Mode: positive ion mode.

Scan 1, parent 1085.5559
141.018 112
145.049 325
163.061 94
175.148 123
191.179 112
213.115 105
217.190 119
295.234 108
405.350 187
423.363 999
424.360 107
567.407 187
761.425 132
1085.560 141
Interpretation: Ion formula C54H85O22+; adduct and structure open. Likely class: Prenol lipids. Estimated probability 0.95. Retention 4.8 min.
Assigned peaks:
- 141.018 C6H5O4+
- 145.049 C6H9O4+
- 163.061 C6H11O5+
- 175.148 C13H19+
- 191.179 C14H23+
- 405.350 C30H45+
- 423.363 C30H47O+
- 1085.560 precursor
Chance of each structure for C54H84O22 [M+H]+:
- CC1=C(O)C(=O)CC(OC2CC(C)(C)CC3C4=CCC5C6(C)CCC(OC7OC(C(=O)O)C(O)C(O)C7OC7OC(CO)C(O)C(O)C7OC7OC(CO)C(O)C(O)C7O)C(C)(CO)C6CCC5(C)C4(C)CCC23C)O1 (34%)
- CC1=C(O)C(=O)CC(OC23CCC(C)(C)CC2C2=CCC4C5(C)CCC(OC6OC(C(=O)O)C(O)C(O)C6OC6OC(CO)C(O)C(O)C6OC6OC(CO)C(O)C(O)C6O)C(C)(CO)C5CCC4(C)C2(C)CC3C)O1 (9%)
- not listed (57%)

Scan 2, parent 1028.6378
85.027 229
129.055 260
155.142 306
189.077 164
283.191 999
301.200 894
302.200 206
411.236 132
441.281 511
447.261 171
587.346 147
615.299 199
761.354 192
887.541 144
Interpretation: Ion formula C50H94NO20+; adduct and structure open. Another ion of the same compound would help confirm this. Estimated probability 0.94. Retention 5.8 min.
Assigned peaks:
- 129.055 C6H9O3+
- 155.142 C10H19O+
- 189.077 C11H11NO2+•
- 283.191 C16H27O4+
- 301.200 C16H29O5+
- 411.236 C22H35O7+
- 441.281 C31H37O2+
- 587.346 C30H51O11+

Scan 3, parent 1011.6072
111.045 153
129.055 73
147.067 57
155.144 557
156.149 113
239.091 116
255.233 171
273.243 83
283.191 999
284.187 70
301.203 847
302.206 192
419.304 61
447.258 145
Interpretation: Ion C50H91O20+, likely [M+H]+ of C50H90O20; structure open. Likely class: Organooxygen compounds. Estimated probability 0.93. Retention 5.8 min.
Assigned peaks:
- 111.045 C6H7O2+
- 129.055 C6H9O3+
- 155.144 C10H19O+
- 239.091 C12H15O5+
- 255.233 C16H31O2+
- 273.243 C16H33O3+
- 283.191 C16H27O4+
- 301.203 C16H29O5+
- 447.258 C22H39O9+

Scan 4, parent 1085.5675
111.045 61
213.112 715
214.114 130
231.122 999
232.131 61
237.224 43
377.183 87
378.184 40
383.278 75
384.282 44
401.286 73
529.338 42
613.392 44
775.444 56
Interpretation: Ion C51H89O24+, likely [M+H]+ of C51H88O24; structure open. Likely class: Organooxygen compounds. Estimated probability 0.91. Retention 5.8 min.
Assigned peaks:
- 111.045 C6H7O2+
- 213.112 C11H17O4+
- 231.122 C11H19O5+
- 377.183 C17H29O9+
- 383.278 C22H39O5+
- 401.286 C29H37O+
- 613.392 C33H57O10+
- 775.444 C39H67O15+

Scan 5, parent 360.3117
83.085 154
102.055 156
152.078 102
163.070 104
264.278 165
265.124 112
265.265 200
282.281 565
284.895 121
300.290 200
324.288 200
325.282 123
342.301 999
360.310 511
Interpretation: Ion formula C20H42NO4+; adduct and structure open. Estimated probability 0.96. Retention 5.9 min.
Assigned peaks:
- 83.085 C6H11+
- 102.055 C4H8NO2+
- 282.281 C18H36NO+
- 300.290 C18H38NO2+
- 324.288 C20H38NO2+
- 342.301 C20H40NO3+
- 360.310 precursor

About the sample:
Species: Homo sapiens
Instrument: impact
This injection: extract: ethanol-water (9:1); material: feces; time: day 12; clinical group: healthy; method: C18 reverse phase, ESI positive, Maxis Impact HD
Title: Malawi Legume Study
